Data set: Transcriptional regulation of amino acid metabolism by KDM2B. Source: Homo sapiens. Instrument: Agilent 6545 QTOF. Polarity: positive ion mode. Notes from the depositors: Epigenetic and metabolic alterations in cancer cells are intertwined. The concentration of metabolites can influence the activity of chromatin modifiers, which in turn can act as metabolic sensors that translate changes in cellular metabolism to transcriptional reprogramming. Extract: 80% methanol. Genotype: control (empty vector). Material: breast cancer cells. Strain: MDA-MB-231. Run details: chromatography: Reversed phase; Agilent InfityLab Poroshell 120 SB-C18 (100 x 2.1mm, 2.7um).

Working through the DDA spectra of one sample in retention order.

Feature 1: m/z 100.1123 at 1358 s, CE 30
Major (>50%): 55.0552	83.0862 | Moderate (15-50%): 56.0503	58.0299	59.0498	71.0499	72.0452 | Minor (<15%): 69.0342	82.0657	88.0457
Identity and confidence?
C6H14N+; most likely C6H13N as [M+H]+. No structure assigned.
Chance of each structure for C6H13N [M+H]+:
Cyclohexylamine, NC1CCCCC1 (0.43)
other (0.57)
Peak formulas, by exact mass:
83.0862 = C6H11+
56.0503 = C3H6N+
55.0552 = C4H7+

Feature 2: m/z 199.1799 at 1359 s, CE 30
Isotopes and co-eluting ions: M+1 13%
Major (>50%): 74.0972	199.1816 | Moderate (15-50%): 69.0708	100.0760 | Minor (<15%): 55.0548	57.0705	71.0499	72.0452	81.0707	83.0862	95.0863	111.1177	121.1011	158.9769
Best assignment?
C11H23N2O+; most likely C11H22N2O as [M+H]+. No structure assigned.
Chance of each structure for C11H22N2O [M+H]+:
3-cyclohexyl-1,1-diethylurea, CCN(CC)C(=O)NC1CCCCC1 (0.27)
other (0.73)
Peak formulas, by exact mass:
199.1816 = C11H23N2O+ (precursor)
121.1011 = C9H13+
111.1177 = C8H15+
100.0760 = C5H10NO+
95.0863 = C7H11+
83.0862 = C6H11+
81.0707 = C6H9+
74.0972 = C4H12N+
72.0452 = C3H6NO+
71.0499 = C4H7O+
69.0708 = C5H9+
57.0705 = C4H9+
55.0548 = C4H7+

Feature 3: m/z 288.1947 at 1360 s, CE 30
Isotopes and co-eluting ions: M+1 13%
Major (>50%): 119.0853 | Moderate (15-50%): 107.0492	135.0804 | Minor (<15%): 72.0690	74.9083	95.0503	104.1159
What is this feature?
C18H26NO2+; most likely C18H22O2 as [M+NH4]+. No structure assigned.
Chance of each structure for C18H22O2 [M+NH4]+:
Dicumyl peroxide, CC(C)(OOC(C)(C)c1ccccc1)c1ccccc1 (0.10)
other (0.90)
Peak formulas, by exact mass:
135.0804 = C9H11O+
119.0853 = C9H11+
107.0492 = C7H7O+
95.0503 = C6H7O+

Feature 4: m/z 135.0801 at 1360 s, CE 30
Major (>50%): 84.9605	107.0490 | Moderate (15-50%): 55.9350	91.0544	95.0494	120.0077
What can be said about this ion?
Ion formula C9H11O+; adduct and structure open.
Peak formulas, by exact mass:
107.0490 = C7H7O+
95.0494 = C6H7O+
91.0544 = C7H7+

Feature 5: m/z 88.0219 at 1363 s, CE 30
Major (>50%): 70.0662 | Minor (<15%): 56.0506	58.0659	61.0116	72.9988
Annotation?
Unassigned.

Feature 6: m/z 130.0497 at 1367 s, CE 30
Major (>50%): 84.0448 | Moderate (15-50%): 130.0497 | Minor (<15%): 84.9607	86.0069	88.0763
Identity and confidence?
Ion formula C5H8NO3+; adduct and structure open. Likely class: Carboxylic acids and derivatives.
Chance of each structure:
glutamic acid, NC(CCC(=O)O)C(=O)O as [M+H-H2O]+ (0.30)
Pyroglutamic acid, O=C1CCC(C(=O)O)N1 as [M+H]+ (0.18)
4-hydroxy-2,3-dihydro-1H-pyrrole-2-carboxylic acid, O=C(O)C1CC(O)=CN1 as [M+H]+ (0.06)
1-formylazetidine-2-carboxylic acid, O=CN1CCC1C(=O)O as [M+H]+ (0.03)
other (0.43)
Peak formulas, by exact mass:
130.0497 = C5H8NO3+ (precursor)
84.0448 = C4H6NO+

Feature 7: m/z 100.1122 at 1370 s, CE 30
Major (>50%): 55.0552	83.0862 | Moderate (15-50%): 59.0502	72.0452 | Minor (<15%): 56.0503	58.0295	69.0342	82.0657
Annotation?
Ion formula C6H14N+; adduct and structure open.
Peak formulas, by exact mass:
83.0862 = C6H11+
56.0503 = C3H6N+
55.0552 = C4H7+

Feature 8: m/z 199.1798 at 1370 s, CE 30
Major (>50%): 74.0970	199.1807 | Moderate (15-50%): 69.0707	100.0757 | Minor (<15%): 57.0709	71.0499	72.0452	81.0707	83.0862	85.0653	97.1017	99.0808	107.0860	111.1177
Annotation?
C11H23N2O+; most likely C11H22N2O as [M+H]+. No structure assigned. Likely class: Organic carbonic acids and derivatives.
Chance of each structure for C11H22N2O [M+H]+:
3-cyclohexyl-1,1-diethylurea, CCN(CC)C(=O)NC1CCCCC1 (0.26)
other (0.74)
Peak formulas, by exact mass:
199.1807 = C11H23N2O+ (precursor)
111.1177 = C8H15+
107.0860 = C8H11+
100.0757 = C5H10NO+
99.0808 = C6H11O+
97.1017 = C7H13+
85.0653 = C5H9O+
83.0862 = C6H11+
81.0707 = C6H9+
74.0970 = C4H12N+
72.0452 = C3H6NO+
71.0499 = C4H7O+
69.0707 = C5H9+
57.0709 = C4H9+

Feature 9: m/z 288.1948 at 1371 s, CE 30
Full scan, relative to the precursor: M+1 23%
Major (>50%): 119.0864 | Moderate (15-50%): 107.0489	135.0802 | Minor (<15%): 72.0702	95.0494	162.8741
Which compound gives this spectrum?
C18H26NO2+; most likely C18H22O2 as [M+NH4]+. No structure assigned.
Chance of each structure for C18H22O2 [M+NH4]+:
Dicumyl peroxide, CC(C)(OOC(C)(C)c1ccccc1)c1ccccc1 (0.10)
other (0.90)
Peak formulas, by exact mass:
135.0802 = C9H11O+
119.0864 = C9H11+
107.0489 = C7H7O+
95.0494 = C6H7O+

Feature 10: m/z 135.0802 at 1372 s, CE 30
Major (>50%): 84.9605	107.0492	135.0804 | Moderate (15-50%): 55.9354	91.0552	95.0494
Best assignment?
Ion formula C9H11O+; adduct and structure open.
Peak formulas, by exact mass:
135.0804 = C9H11O+ (precursor)
107.0492 = C7H7O+
95.0494 = C6H7O+
91.0552 = C7H7+

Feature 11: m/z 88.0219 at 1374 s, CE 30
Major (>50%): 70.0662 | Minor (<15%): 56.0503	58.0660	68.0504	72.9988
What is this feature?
Not annotated.

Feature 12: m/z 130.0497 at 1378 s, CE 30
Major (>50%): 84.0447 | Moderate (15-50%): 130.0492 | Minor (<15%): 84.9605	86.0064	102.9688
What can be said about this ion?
Ion formula C5H8NO3+; adduct and structure open. Likely class: Carboxylic acids and derivatives.
Chance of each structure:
glutamic acid, NC(CCC(=O)O)C(=O)O as [M+H-H2O]+ (0.30)
Pyroglutamic acid, O=C1CCC(C(=O)O)N1 as [M+H]+ (0.18)
4-hydroxy-2,3-dihydro-1H-pyrrole-2-carboxylic acid, O=C(O)C1CC(O)=CN1 as [M+H]+ (0.06)
1-formylazetidine-2-carboxylic acid, O=CN1CCC1C(=O)O as [M+H]+ (0.03)
other (0.43)
Peak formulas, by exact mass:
130.0492 = C5H8NO3+ (precursor)
84.0447 = C4H6NO+

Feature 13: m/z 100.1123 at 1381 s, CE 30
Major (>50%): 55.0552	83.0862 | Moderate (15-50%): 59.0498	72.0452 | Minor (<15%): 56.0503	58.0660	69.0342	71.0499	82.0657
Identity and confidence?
C6H14N+; most likely C6H13N as [M+H]+. No structure assigned.
Chance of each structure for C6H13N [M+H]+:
Cyclohexylamine, NC1CCCCC1 (0.42)
other (0.58)
Peak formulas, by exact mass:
83.0862 = C6H11+
58.0660 = C3H8N+
56.0503 = C3H6N+
55.0552 = C4H7+

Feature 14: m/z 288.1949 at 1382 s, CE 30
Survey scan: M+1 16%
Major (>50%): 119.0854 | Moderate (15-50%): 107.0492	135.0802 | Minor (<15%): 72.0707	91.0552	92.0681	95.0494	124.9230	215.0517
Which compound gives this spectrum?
C18H26NO2+; most likely C18H22O2 as [M+NH4]+. No structure assigned.
Chance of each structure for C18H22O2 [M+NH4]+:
Dicumyl peroxide, CC(C)(OOC(C)(C)c1ccccc1)c1ccccc1 (0.10)
other (0.90)
Peak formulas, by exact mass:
135.0802 = C9H11O+
119.0854 = C9H11+
107.0492 = C7H7O+
95.0494 = C6H7O+
91.0552 = C7H7+

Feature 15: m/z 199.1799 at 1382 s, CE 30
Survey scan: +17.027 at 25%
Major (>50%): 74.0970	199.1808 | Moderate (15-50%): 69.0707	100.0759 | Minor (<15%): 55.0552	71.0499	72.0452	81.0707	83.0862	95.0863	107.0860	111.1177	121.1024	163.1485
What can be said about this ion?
C11H23N2O+; most likely C11H22N2O as [M+H]+. No structure assigned. Likely class: Organic carbonic acids and derivatives.
Chance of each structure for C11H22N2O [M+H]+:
3-cyclohexyl-1,1-diethylurea, CCN(CC)C(=O)NC1CCCCC1 (0.27)
other (0.73)
Peak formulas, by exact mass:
199.1808 = C11H23N2O+ (precursor)
121.1024 = C9H13+
111.1177 = C8H15+
107.0860 = C8H11+
100.0759 = C5H10NO+
95.0863 = C7H11+
83.0862 = C6H11+
81.0707 = C6H9+
74.0970 = C4H12N+
72.0452 = C3H6NO+
71.0499 = C4H7O+
69.0707 = C5H9+
55.0552 = C4H7+

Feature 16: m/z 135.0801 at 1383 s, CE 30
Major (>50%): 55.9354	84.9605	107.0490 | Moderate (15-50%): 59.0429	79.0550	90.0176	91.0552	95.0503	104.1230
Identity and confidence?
Ion formula C9H11O+; adduct and structure open.
Peak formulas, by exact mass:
107.0490 = C7H7O+
95.0503 = C6H7O+
91.0552 = C7H7+
79.0550 = C6H7+

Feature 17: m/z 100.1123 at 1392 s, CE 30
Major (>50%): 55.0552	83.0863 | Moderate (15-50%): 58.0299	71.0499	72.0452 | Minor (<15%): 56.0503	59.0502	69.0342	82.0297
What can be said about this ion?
C6H14N+; most likely C6H13N as [M+H]+. No structure assigned.
Chance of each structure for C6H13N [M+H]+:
Cyclohexylamine, NC1CCCCC1 (0.43)
other (0.57)
Peak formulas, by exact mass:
83.0863 = C6H11+
56.0503 = C3H6N+
55.0552 = C4H7+

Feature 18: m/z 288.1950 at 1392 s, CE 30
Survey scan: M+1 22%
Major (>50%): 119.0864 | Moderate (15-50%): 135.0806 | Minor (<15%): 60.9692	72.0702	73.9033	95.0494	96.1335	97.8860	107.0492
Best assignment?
Ion formula C18H26NO2+; adduct and structure open. Likely class: Benzene and substituted derivatives.
Peak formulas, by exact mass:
135.0806 = C9H11O+
119.0864 = C9H11+
107.0492 = C7H7O+
95.0494 = C6H7O+

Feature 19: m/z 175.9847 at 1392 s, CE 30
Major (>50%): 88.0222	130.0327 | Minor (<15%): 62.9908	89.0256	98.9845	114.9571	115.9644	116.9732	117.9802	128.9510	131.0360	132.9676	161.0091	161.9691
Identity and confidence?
Unassigned.

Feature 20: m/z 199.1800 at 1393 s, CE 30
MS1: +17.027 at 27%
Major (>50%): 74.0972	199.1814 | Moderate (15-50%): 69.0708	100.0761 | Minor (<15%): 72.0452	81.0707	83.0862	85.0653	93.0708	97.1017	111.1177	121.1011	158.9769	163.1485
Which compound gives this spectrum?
C11H23N2O+; most likely C11H22N2O as [M+H]+. No structure assigned.
Chance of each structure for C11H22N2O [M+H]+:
3-cyclohexyl-1,1-diethylurea, CCN(CC)C(=O)NC1CCCCC1 (0.26)
other (0.74)
Peak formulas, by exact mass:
199.1814 = C11H23N2O+ (precursor)
121.1011 = C9H13+
111.1177 = C8H15+
100.0761 = C5H10NO+
97.1017 = C7H13+
93.0708 = C7H9+
85.0653 = C5H9O+
83.0862 = C6H11+
81.0707 = C6H9+
74.0972 = C4H12N+
72.0452 = C3H6NO+
69.0708 = C5H9+

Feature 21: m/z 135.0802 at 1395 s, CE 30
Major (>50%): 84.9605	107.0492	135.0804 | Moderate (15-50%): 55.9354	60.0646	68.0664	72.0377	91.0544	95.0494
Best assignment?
Ion formula C9H11O+; adduct and structure open.
Peak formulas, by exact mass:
135.0804 = C9H11O+ (precursor)
107.0492 = C7H7O+
95.0494 = C6H7O+
91.0544 = C7H7+

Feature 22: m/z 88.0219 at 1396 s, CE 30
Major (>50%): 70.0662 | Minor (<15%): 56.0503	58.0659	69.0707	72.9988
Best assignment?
Not annotated.

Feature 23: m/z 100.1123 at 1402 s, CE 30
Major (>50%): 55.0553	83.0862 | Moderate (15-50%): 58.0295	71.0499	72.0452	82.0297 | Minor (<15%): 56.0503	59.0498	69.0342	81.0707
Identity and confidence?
C6H14N+; most likely C6H13N as [M+H]+. No structure assigned.
Chance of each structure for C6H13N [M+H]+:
Cyclohexylamine, NC1CCCCC1 (0.43)
other (0.57)
Peak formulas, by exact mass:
83.0862 = C6H11+
56.0503 = C3H6N+
55.0553 = C4H7+

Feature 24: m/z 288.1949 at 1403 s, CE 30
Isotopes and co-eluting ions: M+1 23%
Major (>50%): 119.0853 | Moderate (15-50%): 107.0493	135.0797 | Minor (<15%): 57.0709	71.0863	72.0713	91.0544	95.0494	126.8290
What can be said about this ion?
C18H26NO2+; most likely C18H22O2 as [M+NH4]+. No structure assigned.
Chance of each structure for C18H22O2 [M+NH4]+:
Dicumyl peroxide, CC(C)(OOC(C)(C)c1ccccc1)c1ccccc1 (0.10)
other (0.90)
Peak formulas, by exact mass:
119.0853 = C9H11+
107.0493 = C7H7O+
95.0494 = C6H7O+
91.0544 = C7H7+
71.0863 = C5H11+
57.0709 = C4H9+

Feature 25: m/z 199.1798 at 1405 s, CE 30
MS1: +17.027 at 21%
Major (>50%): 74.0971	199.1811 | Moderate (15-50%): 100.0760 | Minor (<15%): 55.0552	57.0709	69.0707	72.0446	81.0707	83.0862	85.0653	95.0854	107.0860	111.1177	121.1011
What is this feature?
C11H23N2O+; most likely C11H22N2O as [M+H]+. No structure assigned.
Chance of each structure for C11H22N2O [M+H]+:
3-cyclohexyl-1,1-diethylurea, CCN(CC)C(=O)NC1CCCCC1 (0.27)
other (0.73)
Peak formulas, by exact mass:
199.1811 = C11H23N2O+ (precursor)
121.1011 = C9H13+
111.1177 = C8H15+
107.0860 = C8H11+
100.0760 = C5H10NO+
95.0854 = C7H11+
85.0653 = C5H9O+
83.0862 = C6H11+
81.0707 = C6H9+
74.0971 = C4H12N+
72.0446 = C3H6NO+
69.0707 = C5H9+
57.0709 = C4H9+
55.0552 = C4H7+

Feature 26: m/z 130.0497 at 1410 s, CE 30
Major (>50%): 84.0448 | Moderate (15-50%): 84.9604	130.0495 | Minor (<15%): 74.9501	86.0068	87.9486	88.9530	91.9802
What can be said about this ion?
Ion formula C5H8NO3+; adduct and structure open.
Chance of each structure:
glutamic acid, NC(CCC(=O)O)C(=O)O as [M+H-H2O]+ (0.30)
Pyroglutamic acid, O=C1CCC(C(=O)O)N1 as [M+H]+ (0.18)
4-hydroxy-2,3-dihydro-1H-pyrrole-2-carboxylic acid, O=C(O)C1CC(O)=CN1 as [M+H]+ (0.06)
1-formylazetidine-2-carboxylic acid, O=CN1CCC1C(=O)O as [M+H]+ (0.03)
other (0.43)
Peak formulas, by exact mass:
130.0495 = C5H8NO3+ (precursor)
84.0448 = C4H6NO+

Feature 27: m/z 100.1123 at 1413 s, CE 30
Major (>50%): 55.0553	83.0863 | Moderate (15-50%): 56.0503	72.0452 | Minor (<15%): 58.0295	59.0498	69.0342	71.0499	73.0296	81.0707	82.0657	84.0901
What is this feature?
C6H14N+; most likely C6H13N as [M+H]+. No structure assigned.
Chance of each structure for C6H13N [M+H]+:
Cyclohexylamine, NC1CCCCC1 (0.42)
other (0.58)
Peak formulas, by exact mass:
83.0863 = C6H11+
56.0503 = C3H6N+
55.0553 = C4H7+

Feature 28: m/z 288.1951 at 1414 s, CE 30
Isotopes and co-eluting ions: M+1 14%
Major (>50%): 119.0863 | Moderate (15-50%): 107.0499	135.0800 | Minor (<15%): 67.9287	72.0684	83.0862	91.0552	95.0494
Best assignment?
C18H26NO2+; most likely C18H22O2 as [M+NH4]+. No structure assigned.
Chance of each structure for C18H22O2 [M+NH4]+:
Dicumyl peroxide, CC(C)(OOC(C)(C)c1ccccc1)c1ccccc1 (0.10)
other (0.90)
Peak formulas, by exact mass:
135.0800 = C9H11O+
119.0863 = C9H11+
107.0499 = C7H7O+
95.0494 = C6H7O+
83.0862 = C6H11+

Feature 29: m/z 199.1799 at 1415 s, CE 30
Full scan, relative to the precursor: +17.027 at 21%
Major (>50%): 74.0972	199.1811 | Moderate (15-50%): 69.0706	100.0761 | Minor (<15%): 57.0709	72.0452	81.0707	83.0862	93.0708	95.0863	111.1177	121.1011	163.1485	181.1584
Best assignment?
C11H23N2O+; most likely C11H22N2O as [M+H]+. No structure assigned. Likely class: Organic carbonic acids and derivatives.
Chance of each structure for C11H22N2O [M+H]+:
3-cyclohexyl-1,1-diethylurea, CCN(CC)C(=O)NC1CCCCC1 (0.26)
other (0.74)
Peak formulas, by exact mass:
199.1811 = C11H23N2O+ (precursor)
121.1011 = C9H13+
111.1177 = C8H15+
100.0761 = C5H10NO+
95.0863 = C7H11+
93.0708 = C7H9+
83.0862 = C6H11+
81.0707 = C6H9+
74.0972 = C4H12N+
72.0452 = C3H6NO+
69.0706 = C5H9+
57.0709 = C4H9+

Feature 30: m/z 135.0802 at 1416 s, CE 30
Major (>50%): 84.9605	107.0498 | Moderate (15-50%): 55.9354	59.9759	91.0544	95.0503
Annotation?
Ion formula C9H11O+; adduct and structure open.
Peak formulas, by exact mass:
107.0498 = C7H7O+
95.0503 = C6H7O+
91.0544 = C7H7+

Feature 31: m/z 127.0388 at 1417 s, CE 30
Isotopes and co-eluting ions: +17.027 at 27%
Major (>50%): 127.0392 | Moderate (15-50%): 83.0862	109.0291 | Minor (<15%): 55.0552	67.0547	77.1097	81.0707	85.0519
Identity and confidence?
Ion formula C6H7O3+; adduct and structure open.
Peak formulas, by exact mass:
127.0392 = C6H7O3+ (precursor)
109.0291 = C6H5O2+
55.0552 = C4H7+

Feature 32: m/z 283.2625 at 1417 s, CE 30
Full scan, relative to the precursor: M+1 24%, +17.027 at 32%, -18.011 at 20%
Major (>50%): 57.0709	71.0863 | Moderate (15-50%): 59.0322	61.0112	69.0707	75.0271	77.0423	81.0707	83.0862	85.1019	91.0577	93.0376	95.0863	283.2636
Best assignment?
Ion formula C18H35O2+; adduct and structure open.
Peak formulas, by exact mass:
283.2636 = C18H35O2+ (precursor)
95.0863 = C7H11+
85.1019 = C6H13+
83.0862 = C6H11+
81.0707 = C6H9+
71.0863 = C5H11+
69.0707 = C5H9+
57.0709 = C4H9+

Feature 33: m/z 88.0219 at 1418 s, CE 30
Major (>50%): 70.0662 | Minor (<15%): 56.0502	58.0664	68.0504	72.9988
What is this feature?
Not annotated.
